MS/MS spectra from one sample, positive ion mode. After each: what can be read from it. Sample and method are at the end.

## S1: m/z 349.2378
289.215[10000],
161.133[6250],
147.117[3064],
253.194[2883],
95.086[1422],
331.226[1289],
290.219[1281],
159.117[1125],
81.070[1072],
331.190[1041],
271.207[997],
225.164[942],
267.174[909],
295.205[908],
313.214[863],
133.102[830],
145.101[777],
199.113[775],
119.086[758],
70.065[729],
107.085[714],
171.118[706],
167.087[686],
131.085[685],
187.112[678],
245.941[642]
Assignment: Ion formula C21H33O4+; adduct and structure open. Retention 2.8 min.
Peak assignments: 81.070 C6H9+ | 95.086 C7H11+ | 107.085 C8H11+ | 119.086 C9H11+ | 131.085 C10H11+ | 133.102 C10H13+ | 145.101 C11H13+ | 147.117 C11H15+ | 159.117 C12H15+ | 161.133 C12H17+ | 187.112 C13H15O+ | 253.194 C19H25+ (loss of C2H8O4) | 267.174 C19H23O+ (loss of C2H10O3) | 271.207 C19H27O+ (loss of C2H6O3) | 289.215 C19H29O2+ (loss of C2H4O2) | 295.205 C21H27O+ (loss of 3 H2O) | 331.226 C21H31O3+ (loss of H2O)

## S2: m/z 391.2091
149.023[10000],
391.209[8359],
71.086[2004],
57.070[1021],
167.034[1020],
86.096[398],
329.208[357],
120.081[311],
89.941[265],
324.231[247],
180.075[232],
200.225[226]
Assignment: Ion C20H32NaO6+, likely [M+Na]+ of C20H32O6; structure open. Another ion of the same compound would help confirm this. Retention 3.0 min.
Peak assignments: 57.070 C4H9+ | 71.086 C5H11+ | 149.023 C8H5O3+ | 167.034 C8H7O4+ | 391.209 C20H32NaO6+ precursor

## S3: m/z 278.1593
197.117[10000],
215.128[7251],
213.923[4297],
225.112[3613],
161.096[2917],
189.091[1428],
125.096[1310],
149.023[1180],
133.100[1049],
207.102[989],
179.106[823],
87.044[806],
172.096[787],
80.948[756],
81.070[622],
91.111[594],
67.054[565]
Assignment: Ion C12H24NO6+, likely [M+NH4]+ of C12H20O6; structure open. Retention 3.1 min.
Peak assignments: 67.054 C5H7+ | 81.070 C6H9+ | 87.044 C4H7O2+ | 125.096 C8H13O+ | 133.100 C10H13+ | 149.023 C8H5O3+ | 161.096 C11H13O+ | 172.096 C8H14NO3+ | 189.091 C12H13O2+ (loss of H11NO4) | 197.117 C11H17O3+ (loss of CH7NO3) | 207.102 C12H15O3+ (loss of H9NO3) | 215.128 C11H19O4+ (loss of CH5NO2) | 225.112 C12H17O4+ (loss of 2 H2O + NH3)

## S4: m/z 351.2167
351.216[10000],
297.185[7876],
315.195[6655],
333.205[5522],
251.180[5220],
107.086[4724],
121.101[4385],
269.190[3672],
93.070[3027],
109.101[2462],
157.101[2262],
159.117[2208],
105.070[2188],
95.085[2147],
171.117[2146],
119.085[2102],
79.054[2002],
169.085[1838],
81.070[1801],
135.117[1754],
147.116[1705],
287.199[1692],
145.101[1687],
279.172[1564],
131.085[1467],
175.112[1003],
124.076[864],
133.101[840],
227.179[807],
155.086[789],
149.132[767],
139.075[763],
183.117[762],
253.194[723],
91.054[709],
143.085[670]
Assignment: Level 3: related to the [M+H]+ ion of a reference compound, CC(CCC(=O)O)C1CCC2C3C(=O)C(O)C4CC(O)CCC4(C)C3CCC12C, with -C4H8 (-56.0626 Da). So [M+H]+ of C20H30O5. The link is tentative. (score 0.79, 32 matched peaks). Retention 3.3 min.
Peak assignments: 79.054 C6H7+ | 81.070 C6H9+ | 91.054 C7H7+ | 93.070 C7H9+ | 95.085 C7H11+ | 105.070 C8H9+ | 107.086 C8H11+ | 109.101 C8H13+ | 119.085 C9H11+ | 121.101 C9H13+ | 131.085 C10H11+ | 133.101 C10H13+ | 135.117 C10H15+ | 139.075 C8H11O2+ | 143.085 C11H11+ | 145.101 C11H13+ | 147.116 C11H15+ | 149.132 C11H17+ | 155.086 C12H11+ | 157.101 C12H13+ | 159.117 C12H15+ | 171.117 C13H15+ | 175.112 C12H15O+ | 183.117 C14H15+ | 251.180 C19H23+ | 269.190 C19H25O+ (loss of CH6O4) | 287.199 C19H27O2+ (loss of CH2O2 + H2O) | 297.185 C20H25O2+ (loss of 3 H2O) | 315.195 C20H27O3+ (loss of 2 H2O) | 333.205 C20H29O4+ (loss of H2O) | 351.216 C20H31O5+ precursor

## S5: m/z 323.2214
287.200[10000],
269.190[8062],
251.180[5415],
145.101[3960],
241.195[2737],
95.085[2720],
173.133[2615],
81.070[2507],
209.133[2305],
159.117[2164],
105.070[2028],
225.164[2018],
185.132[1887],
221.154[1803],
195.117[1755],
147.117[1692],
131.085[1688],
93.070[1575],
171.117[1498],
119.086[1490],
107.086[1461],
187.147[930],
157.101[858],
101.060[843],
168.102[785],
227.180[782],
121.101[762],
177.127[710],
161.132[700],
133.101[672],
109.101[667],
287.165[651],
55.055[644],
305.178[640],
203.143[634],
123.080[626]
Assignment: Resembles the [M+H-H2O]+ spectrum of cholic acid (CC(CCC(=O)O)C1CCC2C3C(O)CC4CC(O)CCC4(C)C3CC(O)C12C, m/z 391.2843); the precursor differs by -C5H8. Ion formula C19H31O4+. The scaffold is a hypothesis. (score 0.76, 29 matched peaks). Retention 3.3 min.
Peak assignments: 81.070 C6H9+ | 93.070 C7H9+ | 95.085 C7H11+ | 105.070 C8H9+ | 107.086 C8H11+ | 109.101 C8H13+ | 119.086 C9H11+ | 121.101 C9H13+ | 131.085 C10H11+ | 133.101 C10H13+ | 145.101 C11H13+ | 147.117 C11H15+ | 157.101 C12H13+ | 159.117 C12H15+ | 161.132 C12H17+ | 171.117 C13H15+ | 173.133 C13H17+ | 187.147 C14H19+ | 225.164 C17H21+ (loss of C2H10O4) | 227.180 C17H23+ (loss of C2H8O4) | 241.195 C18H25+ (loss of CH6O4) | 251.180 C19H23+ (loss of H8O4) | 269.190 C19H25O+ (loss of 3 H2O) | 287.200 C19H27O2+ (loss of 2 H2O)

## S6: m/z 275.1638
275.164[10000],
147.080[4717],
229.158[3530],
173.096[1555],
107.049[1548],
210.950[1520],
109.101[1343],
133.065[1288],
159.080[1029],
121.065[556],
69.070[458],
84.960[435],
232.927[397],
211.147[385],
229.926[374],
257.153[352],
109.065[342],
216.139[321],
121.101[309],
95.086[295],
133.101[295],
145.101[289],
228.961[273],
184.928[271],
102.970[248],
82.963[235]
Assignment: Ion formula C17H23O3+; adduct and structure open. Retention 3.5 min.
Peak assignments: 69.070 C5H9+ | 95.086 C7H11+ | 107.049 C7H7O+ | 109.065 C7H9O+ | 109.101 C8H13+ | 121.065 C8H9O+ | 121.101 C9H13+ | 133.065 C9H9O+ | 133.101 C10H13+ | 145.101 C11H13+ | 147.080 C10H11O+ | 159.080 C11H11O+ | 173.096 C12H13O+ | 211.147 C16H19+ (loss of CH2O2 + H2O) | 229.158 C16H21O+ (loss of CH2O2) | 257.153 C17H21O2+ (loss of H2O) | 275.164 C17H23O3+ precursor

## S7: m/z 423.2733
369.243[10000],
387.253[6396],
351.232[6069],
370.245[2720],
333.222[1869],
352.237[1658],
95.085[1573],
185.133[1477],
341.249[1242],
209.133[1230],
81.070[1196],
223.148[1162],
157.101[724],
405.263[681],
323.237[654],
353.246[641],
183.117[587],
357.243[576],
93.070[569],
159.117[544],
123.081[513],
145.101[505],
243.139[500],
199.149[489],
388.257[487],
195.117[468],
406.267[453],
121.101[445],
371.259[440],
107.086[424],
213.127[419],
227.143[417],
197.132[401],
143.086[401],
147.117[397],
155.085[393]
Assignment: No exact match. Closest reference: 3alpha,6beta,7beta,12alpha-Tetrahydroxy-5beta-cholan-24-oic Acid, CC(CCC(=O)O)C1CCC2C3C(O)C(O)C4CC(O)CCC4(C)C3CC(O)C12C ([M+H-H2O]+ 407.2792), shifted by +15.9949 (+O). Ion formula C24H39O6+. The formula is firmer than the structure. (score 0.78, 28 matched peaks). Retention 4.1 min.
Peak assignments: 95.085 C7H11+ | 143.086 C11H11+ | 145.101 C11H13+ | 147.117 C11H15+ | 157.101 C12H13+ | 159.117 C12H15+ | 183.117 C14H15+ | 185.133 C14H17+ | 197.132 C15H17+ | 199.149 C15H19+ | 209.133 C16H17+ | 213.127 C15H17O+ | 223.148 C17H19+ | 227.143 C16H19O+ | 323.237 C23H31O+ | 333.222 C24H29O+ (loss of H10O5) | 351.232 C24H31O2+ (loss of H8O4) | 369.243 C24H33O3+ (loss of 3 H2O) | 387.253 C24H35O4+ (loss of 2 H2O)

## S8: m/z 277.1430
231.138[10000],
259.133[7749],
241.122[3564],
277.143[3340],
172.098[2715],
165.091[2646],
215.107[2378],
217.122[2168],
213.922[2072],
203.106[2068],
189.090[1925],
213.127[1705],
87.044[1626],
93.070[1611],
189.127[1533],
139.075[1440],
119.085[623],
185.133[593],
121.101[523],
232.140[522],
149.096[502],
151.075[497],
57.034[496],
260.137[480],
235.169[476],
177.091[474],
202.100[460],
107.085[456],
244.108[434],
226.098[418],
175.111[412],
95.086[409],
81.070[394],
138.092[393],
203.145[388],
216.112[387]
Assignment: Ion C16H21O4+, likely [M+H]+ of C16H20O4; structure open. Retention 4.2 min.
Chance of each structure: CC1=C(C)C(=O)C(CCC2(C)CCC(=O)O2)=C(C)C1=O as [M+H]+ (0.21) | CC(=CCC1=C(C)C(=O)C(C)=C(C)C1=O)CCC(=O)O as [M+H]+ (0.16) | Tocopheronic acid, CC1=C(C)C(=O)C(CCC(C)(O)CCC(=O)O)=C(C)C1=O as [M+H-H2O]+ (0.07) | other (0.56)
Peak assignments: 57.034 C3H5O+ | 87.044 C4H7O2+ | 93.070 C7H9+ | 95.086 C7H11+ | 107.085 C8H11+ | 119.085 C9H11+ | 121.101 C9H13+ | 139.075 C8H11O2+ | 149.096 C10H13O+ | 151.075 C9H11O2+ | 165.091 C10H13O2+ | 175.111 C12H15O+ | 177.091 C11H13O2+ | 185.133 C14H17+ (loss of C2H4O4) | 189.090 C12H13O2+ (loss of C4H8O2) | 189.127 C13H17O+ (loss of C3H4O3) | 203.106 C13H15O2+ (loss of C3H6O2) | 213.127 C15H17O+ (loss of CH2O2 + H2O) | 215.107 C14H15O2+ (loss of C2H6O2) | 217.122 C14H17O2+ (loss of C2H4O2) | 231.138 C15H19O2+ (loss of CH2O2) | 241.122 C16H17O2+ (loss of 2 H2O) | 259.133 C16H19O3+ (loss of H2O) | 277.143 C16H21O4+ precursor

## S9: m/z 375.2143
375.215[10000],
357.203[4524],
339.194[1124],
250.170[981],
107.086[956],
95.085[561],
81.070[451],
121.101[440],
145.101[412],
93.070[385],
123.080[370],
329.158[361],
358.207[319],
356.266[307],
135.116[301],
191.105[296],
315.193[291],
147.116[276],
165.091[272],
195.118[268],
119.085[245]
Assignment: Ion C20H32NaO5+, likely [M+Na]+ of C20H32O5; structure open. Retention 4.2 min.
Chance of each structure for C20H32O5 [M+Na]+: Grayanotoxin II, C=C1C2CCC3C(O)C2(CC(O)C2(O)C1CC(O)C2(C)C)CC3(C)O (0.06) | CC(C)C1C=C2C(O)CC3C(C)(C(=O)O)CCCC3(C)C2(O)C(O)C1 (0.05) | CC(C)C1CC2C3(C)CC4(O)OC(C5C(C)C(O)CC53O)C2(O)C14C (0.04) | Thromboxane A2, CCCCCC(O)C=CC1OC2CC(O2)C1CC=CCCCC(=O)O (0.04) | other (0.81)
Peak assignments: 81.070 C6H9+ | 93.070 C7H9+ | 95.085 C7H11+ | 107.086 C8H11+ | 119.085 C9H11+ | 121.101 C9H13+ | 123.080 C8H11O+ | 135.116 C10H15+ | 145.101 C11H13+ | 147.116 C11H15+ | 165.091 C10H13O2+ | 195.118 C15H15+ | 315.193 C18H28NaO3+ (loss of C2H4O2) | 357.203 C20H30NaO4+ (loss of H2O) | 375.215 C20H32NaO5+ precursor

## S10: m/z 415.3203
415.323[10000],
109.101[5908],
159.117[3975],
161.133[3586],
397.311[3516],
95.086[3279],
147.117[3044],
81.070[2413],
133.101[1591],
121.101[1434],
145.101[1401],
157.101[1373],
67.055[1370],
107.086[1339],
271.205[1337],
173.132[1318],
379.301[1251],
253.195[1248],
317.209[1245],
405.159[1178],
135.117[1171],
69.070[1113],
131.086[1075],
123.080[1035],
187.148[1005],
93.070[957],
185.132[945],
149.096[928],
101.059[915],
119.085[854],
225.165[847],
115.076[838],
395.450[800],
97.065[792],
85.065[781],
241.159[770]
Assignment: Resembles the [M+H-H2O]+ spectrum of cholestan-6-oxo-3,5-diol (LMST01010126) (CC(C)CCCC(C)C1CCC2C3CC(=O)C4(O)CC(O)CCC4(C)C3CCC12C, m/z 401.3414); the precursor differs by +O -H2. Ion formula C27H43O3+. The scaffold is a hypothesis. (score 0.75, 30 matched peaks). Retention 4.3 min.
Peak assignments: 67.055 C5H7+ | 69.070 C5H9+ | 81.070 C6H9+ | 85.065 C5H9O+ | 93.070 C7H9+ | 95.086 C7H11+ | 97.065 C6H9O+ | 107.086 C8H11+ | 109.101 C8H13+ | 119.085 C9H11+ | 121.101 C9H13+ | 123.080 C8H11O+ | 131.086 C10H11+ | 133.101 C10H13+ | 135.117 C10H15+ | 145.101 C11H13+ | 147.117 C11H15+ | 149.096 C10H13O+ | 157.101 C12H13+ | 159.117 C12H15+ | 161.133 C12H17+ | 173.132 C13H17+ | 185.132 C14H17+ | 187.148 C14H19+ | 253.195 C19H25+ | 379.301 C27H39O+ (loss of 2 H2O) | 397.311 C27H41O2+ (loss of H2O) | 415.323 C27H43O3+ precursor

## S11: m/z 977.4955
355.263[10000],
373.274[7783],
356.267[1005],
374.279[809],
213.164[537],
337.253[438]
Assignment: Ion formula C48H81O16S2+; adduct and structure open. Retention 4.3 min.
Chance of each structure for C24H40O8S [2M+H]+: Cholic acid 3-sulfate, CC(CCC(=O)O)C1CCC2C3C(O)CC4CC(OS(=O)(=O)O)CCC4(C)C3CC(O)C12C (0.13) | other (0.87)
Peak assignments: 213.164 C16H21+ | 337.253 C24H33O+ | 355.263 C24H35O2+ | 373.274 C24H37O3+

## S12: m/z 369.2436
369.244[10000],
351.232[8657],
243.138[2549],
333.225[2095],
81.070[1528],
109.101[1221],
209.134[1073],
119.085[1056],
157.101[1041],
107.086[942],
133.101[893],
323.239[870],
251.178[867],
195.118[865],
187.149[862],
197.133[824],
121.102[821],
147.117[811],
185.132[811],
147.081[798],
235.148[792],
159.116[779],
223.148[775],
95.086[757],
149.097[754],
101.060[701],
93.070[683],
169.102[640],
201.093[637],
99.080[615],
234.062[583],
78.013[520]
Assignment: Ion formula C24H33O3+; adduct and structure open. Retention 4.4 min.
Peak assignments: 81.070 C6H9+ | 93.070 C7H9+ | 95.086 C7H11+ | 99.080 C6H11O+ | 101.060 C5H9O2+ | 107.086 C8H11+ | 109.101 C8H13+ | 119.085 C9H11+ | 121.102 C9H13+ | 133.101 C10H13+ | 147.081 C10H11O+ | 147.117 C11H15+ | 149.097 C10H13O+ | 157.101 C12H13+ | 159.116 C12H15+ | 169.102 C13H13+ | 185.132 C14H17+ | 187.149 C14H19+ | 197.133 C15H17+ | 223.148 C17H19+ | 235.148 C18H19+ | 243.138 C16H19O2+ | 351.232 C24H31O2+ (loss of H2O) | 369.244 C24H33O3+ precursor

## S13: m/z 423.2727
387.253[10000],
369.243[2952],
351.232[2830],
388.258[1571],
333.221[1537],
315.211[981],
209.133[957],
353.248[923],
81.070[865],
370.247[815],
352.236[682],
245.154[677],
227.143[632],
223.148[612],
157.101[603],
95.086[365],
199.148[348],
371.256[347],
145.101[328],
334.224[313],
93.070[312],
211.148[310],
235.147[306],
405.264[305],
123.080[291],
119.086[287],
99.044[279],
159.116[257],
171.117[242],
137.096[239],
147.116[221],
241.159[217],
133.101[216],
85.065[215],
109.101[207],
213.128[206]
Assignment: Level 3: related to the [M+H]+ ion of 2b-Hydroxycholate, CC(CCC(=O)O)C1CCC2C3C(O)CC4CC(O)C(O)CC4(C)C3CC(O)C12C, with -H2 (-2.0157 Da). Likely C24H38O6, observed as [M+H]+. The formula is firmer than the structure. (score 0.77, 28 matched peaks). Retention 4.5 min.
Peak assignments: 119.086 C9H11+ | 123.080 C8H11O+ | 133.101 C10H13+ | 145.101 C11H13+ | 157.101 C12H13+ | 159.116 C12H15+ | 171.117 C13H15+ | 199.148 C15H19+ | 209.133 C16H17+ | 211.148 C16H19+ | 223.148 C17H19+ | 227.143 C16H19O+ | 245.154 C16H21O2+ | 333.221 C24H29O+ (loss of H10O5) | 351.232 C24H31O2+ (loss of H8O4) | 369.243 C24H33O3+ (loss of 3 H2O) | 387.253 C24H35O4+ (loss of 2 H2O)

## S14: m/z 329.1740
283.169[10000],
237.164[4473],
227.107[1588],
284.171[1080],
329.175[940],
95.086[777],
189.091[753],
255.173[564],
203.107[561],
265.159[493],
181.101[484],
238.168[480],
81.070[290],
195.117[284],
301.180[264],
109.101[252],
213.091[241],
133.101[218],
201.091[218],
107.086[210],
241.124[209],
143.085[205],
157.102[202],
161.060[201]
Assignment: Level 3: related to the [M+H]+ ion of Gibberellin A12, C=C1CC23CC1CCC2C1(C)CCCC(C)(C(=O)O)C1C3C(=O)O, with -H4 (-4.0313 Da). So [M+H]+ of C20H24O4. Treat the relationship as a lead only. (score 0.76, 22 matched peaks). Retention 4.6 min.
Peak assignments: 81.070 C6H9+ | 95.086 C7H11+ | 107.086 C8H11+ | 109.101 C8H13+ | 133.101 C10H13+ | 143.085 C11H11+ | 157.102 C12H13+ | 181.101 C14H13+ | 189.091 C12H13O2+ | 195.117 C15H15+ | 213.091 C14H13O2+ | 227.107 C15H15O2+ | 237.164 C18H21+ (loss of C2H4O4) | 255.173 C18H23O+ (loss of C2H2O3) | 265.159 C19H21O+ (loss of CH2O2 + H2O) | 283.169 C19H23O2+ (loss of CH2O2) | 329.175 C20H25O4+ precursor

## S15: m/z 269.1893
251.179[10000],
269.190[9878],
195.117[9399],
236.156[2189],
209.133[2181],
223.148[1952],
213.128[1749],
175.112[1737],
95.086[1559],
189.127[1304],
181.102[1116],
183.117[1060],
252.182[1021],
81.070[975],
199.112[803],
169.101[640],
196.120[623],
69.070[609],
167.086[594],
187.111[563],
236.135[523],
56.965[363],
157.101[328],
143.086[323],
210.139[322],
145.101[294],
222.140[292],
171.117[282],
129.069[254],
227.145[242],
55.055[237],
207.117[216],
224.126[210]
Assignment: Ion formula C19H25O+; adduct and structure open. Retention 4.6 min.
Peak assignments: 69.070 C5H9+ | 81.070 C6H9+ | 95.086 C7H11+ | 167.086 C13H11+ | 169.101 C13H13+ | 175.112 C12H15O+ (loss of C7H10) | 181.102 C14H13+ (loss of C5H12O) | 183.117 C14H15+ (loss of C5H10O) | 187.111 C13H15O+ (loss of C6H10) | 189.127 C13H17O+ (loss of C6H8) | 195.117 C15H15+ (loss of C4H10O) | 199.112 C14H15O+ (loss of C5H10) | 209.133 C16H17+ (loss of C3H8O) | 213.128 C15H17O+ (loss of C4H8) | 223.148 C17H19+ (loss of C2H6O) | 236.156 C18H20+• | 251.179 C19H23+ (loss of H2O) | 269.190 C19H25O+ precursor

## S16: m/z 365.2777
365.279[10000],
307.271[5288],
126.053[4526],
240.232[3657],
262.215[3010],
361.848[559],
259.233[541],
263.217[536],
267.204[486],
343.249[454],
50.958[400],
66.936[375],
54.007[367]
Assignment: Lauramidopropyl betaine, CCCCCCCCCCCC(=O)NCCC[N+](C)(C)CC(=O)[O-] or a close isomer (C19H38N2O3, [M+Na]+). Retention 4.9 min.
Chance of each structure for C19H38N2O3 [M+Na]+: Lauramidopropyl betaine, CCCCCCCCCCCC(=O)NCCC[N+](C)(C)CC(=O)[O-] (0.92) | other (0.08)
Peak assignments: 126.053 C4H9NNaO2+ | 240.232 C15H30NO+ | 262.215 C15H29NNaO+ | 267.204 C13H28N2NaO2+ (loss of C6H10O) | 307.271 C17H36N2NaO+ (loss of C2H2O2) | 365.279 C19H38N2NaO3+ precursor

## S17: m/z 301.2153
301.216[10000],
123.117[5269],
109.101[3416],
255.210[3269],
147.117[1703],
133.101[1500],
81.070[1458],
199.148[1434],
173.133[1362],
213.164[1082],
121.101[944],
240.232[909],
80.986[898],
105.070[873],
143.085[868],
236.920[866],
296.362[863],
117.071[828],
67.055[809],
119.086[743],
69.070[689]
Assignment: Ion formula C20H29O2+; adduct and structure open. Retention 5.1 min.
Chance of each structure for C20H28O2 [M+H]+: Grandiflorenic acid, C=C1CC23CCC4C(C)(C(=O)O)CCCC4(C)C2=CCC1C3 (0.16) | C=C(C)C1=CC2=CCC3C(C)(C(=O)O)CCCC3(C)C2CC1 (0.13) | C=CC1=C2C=CC3C(C)(C(=O)O)CCCC3(C)C2CCC1C (0.07) | C=C1CC2C1CC=C1C2CCC2C(C)(C(=O)O)CCCC12C (0.03) | other (0.61)
Peak assignments: 67.055 C5H7+ | 69.070 C5H9+ | 81.070 C6H9+ | 105.070 C8H9+ | 109.101 C8H13+ | 119.086 C9H11+ | 121.101 C9H13+ | 123.117 C9H15+ | 133.101 C10H13+ | 143.085 C11H11+ | 147.117 C11H15+ | 173.133 C13H17+ | 199.148 C15H19+ | 213.164 C16H21+ (loss of C4H8O2) | 255.210 C19H27+ (loss of CH2O2) | 301.216 C20H29O2+ precursor

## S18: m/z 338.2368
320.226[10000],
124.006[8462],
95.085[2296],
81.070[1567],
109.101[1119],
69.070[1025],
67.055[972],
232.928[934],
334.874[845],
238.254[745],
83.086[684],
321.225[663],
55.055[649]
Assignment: Ion C16H36NO4S+, likely [M+H]+ of C16H35NO4S; structure open. Retention 5.5 min.
Chance of each structure for C16H35NO4S [M+H]+: CCCCCCCCCCCCCC(O)C(N)CS(=O)(=O)O (in silico) (0.14) | CCCCCCCCCCCCC(O)CC(N)CS(=O)(=O)O (in silico) (0.04) | other (0.82)
Peak assignments: 55.055 C4H7+ | 67.055 C5H7+ | 69.070 C5H9+ | 81.070 C6H9+ | 83.086 C6H11+ | 95.085 C7H11+ | 109.101 C8H13+ | 124.006 C2H6NO3S+ | 238.254 C16H32N+ (loss of H4O4S) | 320.226 C16H34NO3S+ (loss of H2O)

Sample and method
Species: Mus musculus
Acquired on: Q Exactive
Study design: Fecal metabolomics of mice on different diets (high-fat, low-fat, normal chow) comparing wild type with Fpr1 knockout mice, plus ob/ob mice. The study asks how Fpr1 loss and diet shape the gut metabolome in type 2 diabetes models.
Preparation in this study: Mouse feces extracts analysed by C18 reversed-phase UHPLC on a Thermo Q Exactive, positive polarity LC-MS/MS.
Medium: high-fat diet
Genotype: Fpr1 knockout
Material: feces
Study: SEED - Fpr1
